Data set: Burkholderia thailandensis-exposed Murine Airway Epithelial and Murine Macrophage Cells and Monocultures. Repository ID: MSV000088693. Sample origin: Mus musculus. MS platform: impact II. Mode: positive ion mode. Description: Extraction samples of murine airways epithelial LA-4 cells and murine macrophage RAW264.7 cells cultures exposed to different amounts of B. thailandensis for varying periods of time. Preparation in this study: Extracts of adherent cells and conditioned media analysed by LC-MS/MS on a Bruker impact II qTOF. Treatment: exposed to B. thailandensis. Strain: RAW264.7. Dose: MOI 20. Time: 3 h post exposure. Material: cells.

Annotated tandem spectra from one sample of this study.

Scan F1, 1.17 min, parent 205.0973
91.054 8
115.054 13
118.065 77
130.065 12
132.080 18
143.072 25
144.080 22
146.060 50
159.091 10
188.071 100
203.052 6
Tryptophan, C11H12N2O2, [M+H]+, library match (level 2). SMILES NC(Cc1c[nH]c2ccccc12)C(=O)O Regioisomers cannot be ruled out by MS2. Compound class: Organoheterocyclic compounds / Indoles and derivatives.
Fragment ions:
91.054 C7H7+
115.054 C9H7+ (loss of C2H6N2O2)
118.065 C8H8N+ (piece *c1c[nH]c2ccccc12)
130.065 C9H8N+ indolylmethyl (quinolinium)
132.080 C9H10N+ (piece *Cc1c[nH]c2ccccc12)
143.072 C10H9N+•
144.080 C10H10N+ (loss of CH3NO2)
159.091 C10H11N2+ tryptophan immonium

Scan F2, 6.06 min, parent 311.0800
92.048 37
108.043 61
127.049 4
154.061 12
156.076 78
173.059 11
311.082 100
Level 2: Sulfadimethoxine | C12H14N4O4S | [M+H]+ | COc1cc(NS(=O)(=O)c2ccc(N)cc2)nc(OC)n1. Class: Benzenoids / Benzene and substituted derivatives.
Fragment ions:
92.048 C6H6N+ (piece *c1ccc(N)cc1)
108.043 C6H6NO+
127.049 C5H7N2O2+
154.061 C6H8N3O2+ (piece *Nc1cc(OC)nc(OC)n1)
156.076 C6H10N3O2+ (piece *Nc1cc(OC)nc(OC)n1)
311.082 C12H15N4O4S+ (precursor)

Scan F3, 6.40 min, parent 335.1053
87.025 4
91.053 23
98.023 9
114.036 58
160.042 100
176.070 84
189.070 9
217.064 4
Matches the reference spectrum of Penicillin G. Formula C16H18N2O4S, ion [M+H]+, structure CC1(C)SC2C(NC(=O)Cc3ccccc3)C(=O)N2C1C(=O)O. Stereochemistry is not determined. Class: Carboxylic acids and derivatives.
Fragment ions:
87.025 C4H7S+
91.053 C7H7+ benzyl/tropylium
98.023 C4H4NO2+
114.036 C5H8NS+
160.042 C6H10NO2S+
176.070 C10H10NO2+

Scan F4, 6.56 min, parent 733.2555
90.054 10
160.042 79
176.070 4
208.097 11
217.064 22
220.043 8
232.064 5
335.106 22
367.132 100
The ion is C34H45N4O10S2+. Class: Carboxylic acids and derivatives.
Fragment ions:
90.054 C3H8NO2+
160.042 C6H10NO2S+
176.070 C10H10NO2+
220.043 C7H10NO7+
232.064 C5H14NO9+

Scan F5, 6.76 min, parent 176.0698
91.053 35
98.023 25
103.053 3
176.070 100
Ion C10H10NO2+, likely [M+H]+ of C10H9NO2; structure open.
Chance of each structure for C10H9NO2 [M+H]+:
2-benzyl-1,3-oxazol-4-ol, Oc1coc(Cc2ccccc2)n1: 0.14
5-benzyl-1,2-oxazol-3-one, O=c1cc(Cc2ccccc2)o[nH]1: 0.06
other: 0.80
Fragment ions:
91.053 C7H7+ (loss of C3H3NO2)
98.023 C4H4NO2+ (loss of C6H6)
103.053 C8H7+ (loss of C2H3NO2)
176.070 C10H10NO2+ (precursor)

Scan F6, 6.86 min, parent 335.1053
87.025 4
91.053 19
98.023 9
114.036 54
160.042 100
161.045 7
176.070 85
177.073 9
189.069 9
Putatively Penicillin G (C16H18N2O4S, [M+H]+): CC1(C)SC2C(NC(=O)Cc3ccccc3)C(=O)N2C1C(=O)O No standard was run, so an isomer is possible. (Organic acids and derivatives > Carboxylic acids and derivatives).
Fragment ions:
87.025 C4H7S+
91.053 C7H7+ benzyl/tropylium
98.023 C4H4NO2+
114.036 C5H8NS+
160.042 C6H10NO2S+
176.070 C10H10NO2+
189.069 C15H9+

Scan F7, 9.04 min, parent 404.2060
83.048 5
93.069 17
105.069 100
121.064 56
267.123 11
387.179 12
Ion C22H30NO6+, likely [M+NH4]+ of C22H26O6; structure open.
Chance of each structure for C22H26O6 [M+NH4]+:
Cc1ccc(C2OC3COC(c4ccc(C)cc4)OC3C(C(O)CO)O2)cc1: 0.47
Cc1ccc(C2OCC(C(O)C(O)C3COC(c4ccc(C)cc4)O3)O2)cc1: 0.09
Cc1ccccc1C1OC2COC(c3ccccc3C)OC2C(C(O)CO)O1: 0.04
Cc1ccc(C2OCC(C3OC(c4ccc(C)cc4)OC3C(O)CO)O2)cc1: 0.03
other: 0.37
Fragment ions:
83.048 C5H7O+
93.069 C7H9+
105.069 C8H9+
121.064 C8H9O+
267.123 C17H17NO2+•

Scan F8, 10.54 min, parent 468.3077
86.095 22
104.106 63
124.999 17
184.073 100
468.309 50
lysophosphatidylcholine; LPC 14:0; C22H46NO7P; [M+H]+.
Fragment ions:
86.095 C5H12N+
104.106 C5H14NO+
124.999 C2H6O4P+
468.309 C22H47NO7P+ (precursor)

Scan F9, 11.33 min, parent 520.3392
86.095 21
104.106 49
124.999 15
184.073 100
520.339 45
LPC 18:2, C26H50NO7P, [M+H]+; lysophosphatidylcholine by its class-specific fragments.
Fragment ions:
86.095 C5H12N+
104.106 C5H14NO+
124.999 C2H6O4P+
520.339 C26H51NO7P+ (precursor)

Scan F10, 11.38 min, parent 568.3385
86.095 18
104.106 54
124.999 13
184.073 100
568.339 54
Fragments are those of a lysophosphatidylcholine. Mass fits LPC 22:6, C30H50NO7P, as [M+H]+.
Fragment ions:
86.095 C5H12N+
104.106 C5H14NO+
124.999 C2H6O4P+
568.339 C30H51NO7P+ (precursor)

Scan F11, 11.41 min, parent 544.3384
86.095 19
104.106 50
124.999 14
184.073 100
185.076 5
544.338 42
Fragments are those of a lysophosphatidylcholine. Mass fits LPC 20:4, C28H50NO7P, as [M+H]+.
Fragment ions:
86.095 C5H12N+
104.106 C5H14NO+
124.999 C2H6O4P+
544.338 C28H51NO7P+ (precursor)

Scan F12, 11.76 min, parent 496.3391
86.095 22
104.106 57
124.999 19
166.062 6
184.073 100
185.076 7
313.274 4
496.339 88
lysophosphatidylcholine; LPC 16:0; C24H50NO7P; [M+H]+. Branching and the place of the chain on the backbone are not determined.
Fragment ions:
86.095 C5H12N+
104.106 C5H14NO+
124.999 C2H6O4P+
166.062 C5H13NO3P+
496.339 C24H51NO7P+ (precursor)

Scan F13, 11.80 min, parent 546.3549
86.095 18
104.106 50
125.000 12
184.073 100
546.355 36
lysophosphatidylcholine; LPC 20:3; C28H52NO7P; [M+H]+. The chain is known only by its carbons and double bonds.
Fragment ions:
86.095 C5H12N+
104.106 C5H14NO+
125.000 C2H6O4P+
546.355 C28H53NO7P+ (precursor)

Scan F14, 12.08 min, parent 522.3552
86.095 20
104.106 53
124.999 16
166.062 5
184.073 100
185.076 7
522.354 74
LPC 18:1, C26H52NO7P, [M+H]+; lysophosphatidylcholine by its class-specific fragments. The chain is known only by its carbons and double bonds.
Fragment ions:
86.095 C5H12N+
104.106 C5H14NO+
124.999 C2H6O4P+
166.062 C5H13NO3P+
522.354 C26H53NO7P+ (precursor)

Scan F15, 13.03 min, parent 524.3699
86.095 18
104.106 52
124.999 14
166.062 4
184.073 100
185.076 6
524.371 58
LPC 18:0, C26H54NO7P, [M+H]+ (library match). Branching and the place of the chain on the backbone are not determined. Belongs to lysophosphatidylcholine.
Fragment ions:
86.095 C5H12N+
104.106 C5H14NO+
124.999 C2H6O4P+
166.062 C5H13NO3P+
184.073 C12H10NO+
524.371 C26H55NO7P+ (precursor)

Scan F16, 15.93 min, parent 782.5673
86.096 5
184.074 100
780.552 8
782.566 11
Ion C44H81NO8P+, likely [M+H]+ of C44H80NO8P; structure open. Class: Glycerophospholipids.
Fragment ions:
86.096 C5H12N+
184.074 C12H10NO+
782.566 C44H81NO8P+ (precursor)
